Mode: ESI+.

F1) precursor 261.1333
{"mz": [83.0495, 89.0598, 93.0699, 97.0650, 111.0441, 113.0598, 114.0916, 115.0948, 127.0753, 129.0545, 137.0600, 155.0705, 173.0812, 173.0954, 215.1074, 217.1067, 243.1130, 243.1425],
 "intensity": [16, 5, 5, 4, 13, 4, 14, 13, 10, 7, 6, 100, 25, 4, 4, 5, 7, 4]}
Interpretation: Composition C12H21O6+; not identified further. Confidence 0.94. Eluted at 3.9 min.
Chance of each structure: 1,4,7,10-tetraoxacyclohexadecane-11,16-dione, O=C1CCCCC(=O)OCCOCCOCCO1 as [M+H]+ 15% | O=C(CCCCC(=O)OCCOCCO)OCCO as [M+H-H2O]+ 4% | 1,4,7,10,13,16-hexaoxacyclooctadeca-11,17-diene, C1=COCCOCCOCCOC=COCCO1 as [M+H]+ 3% | none of these 78%
Peaks: m/z 83.0495 C5H7O+ | m/z 89.0598 C4H9O2+ | m/z 93.0699 C7H9+ | m/z 111.0441 C6H7O2+ | m/z 113.0598 C6H9O2+ | m/z 127.0753 C7H11O2+ | m/z 129.0545 C6H9O3+ | m/z 137.0600 C8H9O2+ | m/z 155.0705 C8H11O3+ | m/z 173.0812 C8H13O4+ loss of C4H8O2 | m/z 217.1067 C10H17O5+ loss of C2H4O

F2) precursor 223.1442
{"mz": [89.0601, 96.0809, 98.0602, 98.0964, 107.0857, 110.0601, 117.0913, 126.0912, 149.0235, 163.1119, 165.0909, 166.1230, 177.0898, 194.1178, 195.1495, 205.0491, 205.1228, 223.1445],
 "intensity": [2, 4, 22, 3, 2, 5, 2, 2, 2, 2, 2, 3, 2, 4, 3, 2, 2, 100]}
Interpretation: Best ion formula, uncertain: C12H19N2O2+. Confidence 0.81. Eluted at 3.9 min.
Peaks: m/z 96.0809 C6H10N+ | m/z 98.0602 C5H8NO+ | m/z 98.0964 C6H12N+ | m/z 107.0857 C8H11+ | m/z 110.0601 C6H8NO+ | m/z 117.0913 C6H13O2+ | m/z 126.0912 C7H12NO+ loss of C5H7NO | m/z 163.1119 C11H15O+ loss of CH4N2O | m/z 165.0909 C10H13O2+ loss of C2H6N2 | m/z 166.1230 C10H16NO+ loss of C2H3NO | m/z 194.1178 C11H16NO2+ loss of CH3N | m/z 195.1495 C11H19N2O+ loss of CO | m/z 223.1445 precursor

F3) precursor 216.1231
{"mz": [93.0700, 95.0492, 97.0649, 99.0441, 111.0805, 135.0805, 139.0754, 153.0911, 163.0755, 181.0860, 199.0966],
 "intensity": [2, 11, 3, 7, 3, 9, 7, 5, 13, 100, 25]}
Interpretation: Composition C10H18NO4+; not identified further. Confidence 1.00. Eluted at 3.9 min.
Peaks: m/z 95.0492 C6H7O+ | m/z 99.0441 C5H7O2+ | m/z 135.0805 C9H11O+ loss of CH7NO3 | m/z 139.0754 C8H11O2+ loss of C2H7NO2 | m/z 153.0911 C9H13O2+ loss of CH5NO2 | m/z 163.0755 C10H11O2+ loss of 2 H2O + NH3 | m/z 181.0860 C10H13O3+ loss of H2O + NH3 | m/z 199.0966 C10H15O4+ loss of NH3

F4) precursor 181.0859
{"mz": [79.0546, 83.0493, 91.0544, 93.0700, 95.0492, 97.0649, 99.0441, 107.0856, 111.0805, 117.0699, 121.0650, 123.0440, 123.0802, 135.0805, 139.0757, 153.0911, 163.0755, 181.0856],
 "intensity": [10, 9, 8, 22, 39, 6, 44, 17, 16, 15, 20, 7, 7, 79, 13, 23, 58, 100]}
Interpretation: Level 3: related to the [M+H-H2O]+ ion of 3,4-dihydroxyphenylglycol, OCC(O)c1ccc(O)c(O)c1, with +C2H4 (+28.0313 Da). That gives C10H13O3+. The link is tentative. May be an in-source fragment of F3. Eluted at 3.9 min.
Peaks: m/z 79.0546 C6H7+ | m/z 83.0493 C5H7O+ loss of C5H6O2 | m/z 93.0700 C7H9+ loss of C3H4O3 | m/z 95.0492 C6H7O+ loss of C4H6O2 | m/z 97.0649 C6H9O+ loss of C4H4O2 | m/z 107.0856 C8H11+ loss of C2H2O3 | m/z 111.0805 C7H11O+ loss of C3H2O2 | m/z 121.0650 C8H9O+ loss of C2H4O2 | m/z 123.0440 C7H7O2+ loss of C3H6O | m/z 123.0802 C8H11O+ loss of C2H2O2 | m/z 135.0805 C9H11O+ loss of CH2O2 | m/z 139.0757 C8H11O2+ loss of C2H2O | m/z 153.0911 C9H13O2+ loss of CO | m/z 163.0755 C10H11O2+ loss of H2O | m/z 181.0856 precursor

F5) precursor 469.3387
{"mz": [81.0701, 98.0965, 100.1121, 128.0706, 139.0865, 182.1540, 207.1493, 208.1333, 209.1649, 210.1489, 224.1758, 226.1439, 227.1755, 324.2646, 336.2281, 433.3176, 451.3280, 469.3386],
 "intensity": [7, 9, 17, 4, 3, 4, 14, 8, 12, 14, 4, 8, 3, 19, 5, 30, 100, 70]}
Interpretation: Composition C24H45N4O5+; not identified further. Confidence 1.00. Eluted at 3.9 min.
Peaks: m/z 81.0701 C6H9+ | m/z 98.0965 C6H12N+ | m/z 100.1121 C6H14N+ | m/z 128.0706 C6H10NO2+ | m/z 182.1540 C11H20NO+ | m/z 207.1493 C12H19N2O+ | m/z 208.1333 C12H18NO2+ | m/z 209.1649 C12H21N2O+ | m/z 210.1489 C12H20NO2+ | m/z 226.1439 C12H20NO3+ | m/z 324.2646 C18H34N3O2+ | m/z 336.2281 C18H30N3O3+ | m/z 433.3176 C24H41N4O3+ loss of 2 H2O | m/z 451.3280 C24H43N4O4+ loss of H2O | m/z 469.3386 precursor

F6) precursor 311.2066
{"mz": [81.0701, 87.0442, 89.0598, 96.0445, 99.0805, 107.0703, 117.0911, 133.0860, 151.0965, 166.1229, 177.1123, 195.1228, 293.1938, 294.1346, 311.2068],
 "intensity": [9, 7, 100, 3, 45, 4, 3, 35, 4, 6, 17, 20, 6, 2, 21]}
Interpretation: C14H31O7+; most likely C14H30O7 as [M+H]+. No structure assigned. Confidence 0.99. Eluted at 4.0 min.
Chance of each structure for C14H30O7 [M+H]+: CCC(CO)(CO)COCCOCCOCCOCCO 49% | none of these 51%
Peaks: m/z 81.0701 C6H9+ | m/z 87.0442 C4H7O2+ | m/z 89.0598 C4H9O2+ | m/z 99.0805 C6H11O+ | m/z 107.0703 C4H11O3+ | m/z 133.0860 C6H13O3+ | m/z 177.1123 C8H17O4+ | m/z 195.1228 C8H19O5+ | m/z 311.2068 precursor

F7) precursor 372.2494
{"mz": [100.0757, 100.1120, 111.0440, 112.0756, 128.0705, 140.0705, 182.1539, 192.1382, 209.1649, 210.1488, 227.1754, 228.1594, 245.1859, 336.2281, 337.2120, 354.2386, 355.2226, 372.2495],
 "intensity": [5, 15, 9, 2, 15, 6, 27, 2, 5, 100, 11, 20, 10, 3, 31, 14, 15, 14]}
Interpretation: C18H34N3O5+; most likely C18H33N3O5 as [M+H]+. No structure assigned. Confidence 0.76. Eluted at 4.0 min.
Peaks: m/z 100.0757 C5H10NO+ | m/z 100.1120 C6H14N+ | m/z 111.0440 C6H7O2+ | m/z 128.0705 C6H10NO2+ | m/z 140.0705 C7H10NO2+ | m/z 182.1539 C11H20NO+ | m/z 209.1649 C12H21N2O+ | m/z 210.1488 C12H20NO2+ | m/z 227.1754 C12H23N2O2+ | m/z 228.1594 C12H22NO3+ | m/z 245.1859 C12H25N2O3+ | m/z 337.2120 C18H29N2O4+ loss of H2O + NH3 | m/z 354.2386 C18H32N3O4+ loss of H2O | m/z 355.2226 C18H31N2O5+ loss of NH3 | m/z 372.2495 precursor

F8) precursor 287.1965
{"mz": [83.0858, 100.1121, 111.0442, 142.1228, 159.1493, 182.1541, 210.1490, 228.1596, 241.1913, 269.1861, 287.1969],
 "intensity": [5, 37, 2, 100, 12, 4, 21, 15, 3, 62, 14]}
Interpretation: C14H27N2O4+; most likely C14H26N2O4 as [M+H]+. No structure assigned. Confidence 0.96. Eluted at 4.0 min.
Chance of each structure for C14H26N2O4 [M+H]+: CC(=O)NCCCCCCNC(=O)CCCCC(=O)O (in silico) 17% | none of these 83%
Peaks: m/z 83.0858 C6H11+ | m/z 100.1121 C6H14N+ | m/z 142.1228 C8H16NO+ | m/z 159.1493 C8H19N2O+ | m/z 182.1541 C11H20NO+ | m/z 210.1490 C12H20NO2+ loss of C2H7NO2 | m/z 228.1596 C12H22NO3+ loss of C2H5NO | m/z 269.1861 C14H25N2O3+ loss of H2O | m/z 287.1969 precursor

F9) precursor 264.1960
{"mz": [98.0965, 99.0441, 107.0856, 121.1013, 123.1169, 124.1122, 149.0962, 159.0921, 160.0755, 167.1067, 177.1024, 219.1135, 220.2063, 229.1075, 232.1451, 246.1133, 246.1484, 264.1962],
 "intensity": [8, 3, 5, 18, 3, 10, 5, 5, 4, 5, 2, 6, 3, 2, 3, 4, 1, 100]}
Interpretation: Composition C16H26NO2+; not identified further. Confidence 1.00. Eluted at 4.0 min.
Peaks: m/z 98.0965 C6H12N+ | m/z 99.0441 C5H7O2+ | m/z 107.0856 C8H11+ | m/z 121.1013 C9H13+ | m/z 123.1169 C9H15+ | m/z 124.1122 C8H14N+ | m/z 149.0962 C10H13O+ | m/z 167.1067 C10H15O2+ loss of C6H11N | m/z 220.2063 C15H26N+ loss of CO2 | m/z 232.1451 C15H20O2+• | m/z 264.1962 precursor

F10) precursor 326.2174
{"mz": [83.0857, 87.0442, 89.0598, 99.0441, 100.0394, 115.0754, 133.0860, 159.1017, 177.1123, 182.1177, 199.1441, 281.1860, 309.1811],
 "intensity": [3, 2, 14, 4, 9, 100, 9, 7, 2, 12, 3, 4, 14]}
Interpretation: C14H32NO7+; most likely C14H28O7 as [M+NH4]+. No structure assigned. Confidence 0.96. Eluted at 4.1 min.
Peaks: m/z 89.0598 C4H9O2+ | m/z 99.0441 C5H7O2+ | m/z 115.0754 C6H11O2+ | m/z 133.0860 C6H13O3+ | m/z 159.1017 C8H15O3+

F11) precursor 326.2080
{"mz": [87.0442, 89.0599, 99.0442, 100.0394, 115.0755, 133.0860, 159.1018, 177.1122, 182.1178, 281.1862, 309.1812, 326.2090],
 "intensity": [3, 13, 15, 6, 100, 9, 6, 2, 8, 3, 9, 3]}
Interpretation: Best ion formula, uncertain: C16H28N3O4+. Confidence 0.68. Eluted at 4.1 min.
Peaks: m/z 99.0442 C5H7O2+ | m/z 100.0394 C4H6NO2+ | m/z 115.0755 C6H11O2+ | m/z 159.1018 C8H15O3+ | m/z 182.1178 C10H16NO2+ | m/z 309.1812 C16H25N2O4+ loss of NH3 | m/z 326.2090 precursor

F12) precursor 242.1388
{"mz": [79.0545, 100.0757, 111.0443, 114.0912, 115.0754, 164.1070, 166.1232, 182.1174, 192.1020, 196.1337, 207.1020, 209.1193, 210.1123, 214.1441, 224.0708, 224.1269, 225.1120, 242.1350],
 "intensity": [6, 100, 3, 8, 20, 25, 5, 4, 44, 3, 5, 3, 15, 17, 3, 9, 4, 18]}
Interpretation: Composition C12H20NO4+; not identified further. Confidence 1.00. Eluted at 4.1 min.
Peaks: m/z 79.0545 C6H7+ | m/z 100.0757 C5H10NO+ | m/z 114.0912 C6H12NO+ | m/z 115.0754 C6H11O2+ | m/z 164.1070 C10H14NO+ loss of C2H6O3 | m/z 166.1232 C10H16NO+ loss of C2H4O3 | m/z 192.1020 C11H14NO2+ loss of CH6O2 | m/z 207.1020 C12H15O3+ loss of H2O + NH3 | m/z 210.1123 C11H16NO3+ loss of CH4O | m/z 214.1441 C11H20NO3+ loss of CO

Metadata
Source given for the study: environmental samples
Instrument: Q Exactive
Setting: coral reef
Material: reef water dissolved organic matter
Data set: Moorea2021 Diel PearlJam Recharge
Accession: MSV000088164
